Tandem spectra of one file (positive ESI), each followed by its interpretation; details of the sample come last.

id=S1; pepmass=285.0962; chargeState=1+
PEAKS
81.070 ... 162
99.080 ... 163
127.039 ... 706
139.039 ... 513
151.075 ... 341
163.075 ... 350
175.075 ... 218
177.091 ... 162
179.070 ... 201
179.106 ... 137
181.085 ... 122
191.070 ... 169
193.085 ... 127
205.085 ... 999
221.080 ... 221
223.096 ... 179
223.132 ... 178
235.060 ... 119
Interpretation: Likely formula C13H16O7 ([M+H]+, ion C13H17O7+). Estimated probability 0.87. Elutes at 2.6 min.
Assigned peaks: 81.070 C6H9+; 99.080 C6H11O+; 127.039 C6H7O3+; 139.039 C7H7O3+; 151.075 C9H11O2+; 163.075 C10H11O2+; 175.075 C11H11O2+; 177.091 C11H13O2+; 179.070 C10H11O3+; 179.106 C11H15O2+; 181.085 C10H13O3+; 191.070 C11H11O3+ (loss of C2H6O4); 193.085 C11H13O3+ (loss of C2H4O4); 205.085 C12H13O3+ (loss of CH4O4); 221.080 C12H13O4+ (loss of CH2O2 + H2O); 223.096 C12H15O4+ (loss of CH2O3); 235.060 C12H11O5+ (loss of CH6O2)

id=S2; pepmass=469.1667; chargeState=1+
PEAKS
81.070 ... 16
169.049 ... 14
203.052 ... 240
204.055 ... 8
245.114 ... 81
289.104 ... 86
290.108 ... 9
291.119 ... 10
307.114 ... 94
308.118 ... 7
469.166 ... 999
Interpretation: Likely formula C20H30O11 ([M+Na]+, ion C20H30NaO11+). Estimated probability 0.99. Elutes at 2.7 min.
Assigned peaks: 81.070 C6H9+; 169.049 C8H9O4+; 203.052 C6H12NaO6+; 245.114 C13H18NaO3+; 289.104 C14H18NaO5+; 291.119 C14H20NaO5+; 307.114 C14H20NaO6+; 469.166 C20H30NaO11+ precursor

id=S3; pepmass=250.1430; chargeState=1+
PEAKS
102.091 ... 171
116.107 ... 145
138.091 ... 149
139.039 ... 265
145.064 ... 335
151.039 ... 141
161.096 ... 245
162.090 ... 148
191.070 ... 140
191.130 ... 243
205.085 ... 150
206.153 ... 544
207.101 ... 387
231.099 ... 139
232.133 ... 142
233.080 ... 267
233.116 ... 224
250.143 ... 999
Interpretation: Composition C14H20NO3+; not identified further. Estimated probability 1.00. Elutes at 2.7 min.
Assigned peaks: 139.039 C7H7O3+; 145.064 C10H9O+; 151.039 C8H7O3+ (loss of C6H13N); 161.096 C11H13O+ (loss of C3H7NO2); 162.090 C10H12NO+ (loss of C4H8O2); 191.070 C11H11O3+ (loss of C3H9N); 191.130 C12H17NO+•; 205.085 C12H13O3+ (loss of C2H7N); 206.153 C13H20NO+ (loss of CO2); 207.101 C12H15O3+ (loss of C2H5N); 232.133 C14H18NO2+ (loss of H2O); 233.116 C14H17O3+ (loss of NH3); 250.143 C14H20NO3+ precursor

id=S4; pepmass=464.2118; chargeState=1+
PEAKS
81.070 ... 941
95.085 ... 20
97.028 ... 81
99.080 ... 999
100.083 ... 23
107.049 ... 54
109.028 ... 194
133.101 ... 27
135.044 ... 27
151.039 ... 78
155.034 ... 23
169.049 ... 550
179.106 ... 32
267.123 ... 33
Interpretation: Likely formula C20H30O11 ([M+NH4]+, ion C20H34NO11+). Estimated probability 0.97. Elutes at 2.7 min.
Assigned peaks: 81.070 C6H9+; 97.028 C5H5O2+; 99.080 C6H11O+; 107.049 C7H7O+; 109.028 C6H5O2+; 151.039 C8H7O3+; 169.049 C8H9O4+

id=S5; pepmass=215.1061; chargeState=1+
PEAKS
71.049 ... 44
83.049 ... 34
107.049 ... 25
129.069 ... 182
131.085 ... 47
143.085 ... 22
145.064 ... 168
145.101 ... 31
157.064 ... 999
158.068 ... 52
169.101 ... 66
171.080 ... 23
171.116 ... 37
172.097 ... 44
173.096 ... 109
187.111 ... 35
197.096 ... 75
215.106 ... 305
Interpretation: Composition C14H15O2+; not identified further. Estimated probability 1.00. Elutes at 2.8 min.
Assigned peaks: 71.049 C4H7O+; 129.069 C10H9+ (loss of C4H6O2); 131.085 C10H11+ (loss of C4H4O2); 145.064 C10H9O+ (loss of C4H6O); 157.064 C11H9O+ (loss of C3H6O); 169.101 C13H13+ (loss of CH2O2); 173.096 C12H13O+ (loss of C2H2O); 197.096 C14H13O+ (loss of H2O); 215.106 C14H15O2+ precursor

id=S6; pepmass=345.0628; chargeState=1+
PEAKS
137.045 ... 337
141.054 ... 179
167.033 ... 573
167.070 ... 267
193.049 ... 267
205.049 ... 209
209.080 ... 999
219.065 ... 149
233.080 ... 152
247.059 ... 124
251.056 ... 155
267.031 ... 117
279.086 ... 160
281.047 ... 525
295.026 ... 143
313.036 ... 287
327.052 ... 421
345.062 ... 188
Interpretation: Likely formula C14H16O8S ([M+H]+, ion C14H17O8S+). Estimated probability 0.95. Elutes at 2.8 min.
Assigned peaks: 141.054 C7H9O3+; 167.033 C8H7O4+; 167.070 C9H11O3+; 193.049 C10H9O4+; 205.049 C11H9O4+; 209.080 C11H13O4+; 219.065 C12H11O4+; 233.080 C13H13O4+; 247.059 C13H11O5+ (loss of CH6O3S); 267.031 C12H11O5S+ (loss of C2H6O3); 279.086 C14H15O6+ (loss of H2O2S); 281.047 C13H13O5S+ (loss of CH2O2 + H2O); 295.026 C13H11O6S+ (loss of CH6O2); 313.036 C13H13O7S+ (loss of CH4O); 327.052 C14H15O7S+ (loss of H2O); 345.062 C14H17O8S+ precursor

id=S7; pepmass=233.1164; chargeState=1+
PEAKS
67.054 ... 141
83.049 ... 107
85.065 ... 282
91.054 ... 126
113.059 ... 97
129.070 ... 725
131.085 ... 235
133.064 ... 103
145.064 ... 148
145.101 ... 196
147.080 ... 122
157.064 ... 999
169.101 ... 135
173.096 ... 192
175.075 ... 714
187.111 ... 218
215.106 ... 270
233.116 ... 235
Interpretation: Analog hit: Dihydroartemisinin | CC1CCC2C(C)C(O)OC3OC4(C)CCC1C32OO4 | [M+H-2H2O]+ | delta -16.0313 | -CH4. Ion formula C14H17O3+. Treat the relationship as a lead only. Elutes at 3.0 min.
Assigned peaks: 67.054 C5H7+; 83.049 C5H7O+; 91.054 C7H7+; 129.070 C10H9+; 131.085 C10H11+; 133.064 C9H9O+; 145.064 C10H9O+ (loss of C4H8O2); 145.101 C11H13+ (loss of C3H4O3); 147.080 C10H11O+ (loss of C4H6O2); 157.064 C11H9O+ (loss of C3H8O2); 169.101 C13H13+ (loss of CH2O2 + H2O); 173.096 C12H13O+ (loss of C2H4O2); 175.075 C11H11O2+ (loss of C3H6O); 187.111 C13H15O+ (loss of CH2O2); 215.106 C14H15O2+ (loss of H2O); 233.116 C14H17O3+ precursor

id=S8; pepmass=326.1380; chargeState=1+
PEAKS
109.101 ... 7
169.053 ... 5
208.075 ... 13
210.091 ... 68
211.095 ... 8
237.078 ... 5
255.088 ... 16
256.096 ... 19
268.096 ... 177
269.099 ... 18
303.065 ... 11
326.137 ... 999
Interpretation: Tentative composition C19H20NO4+. Estimated probability 0.87. Elutes at 3.1 min.
Assigned peaks: 109.101 C8H13+; 208.075 C14H10NO+; 210.091 C14H12NO+; 256.096 C15H14NO3+ (loss of C4H6O); 268.096 C16H14NO3+ (loss of C3H6O); 326.137 C19H20NO4+ precursor

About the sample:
Organism: Alternaria
Instrument: Q Exactive
Preparation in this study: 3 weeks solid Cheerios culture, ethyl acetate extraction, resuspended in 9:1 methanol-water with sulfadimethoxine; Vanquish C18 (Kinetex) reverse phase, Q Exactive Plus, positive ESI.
Sample: method: C18 reverse phase, positive ESI, Q Exactive; material: fungal culture extract; time: 3 weeks; extract: ethyl acetate
Title: Chemical and Genetic Fungal Diversity
MassIVE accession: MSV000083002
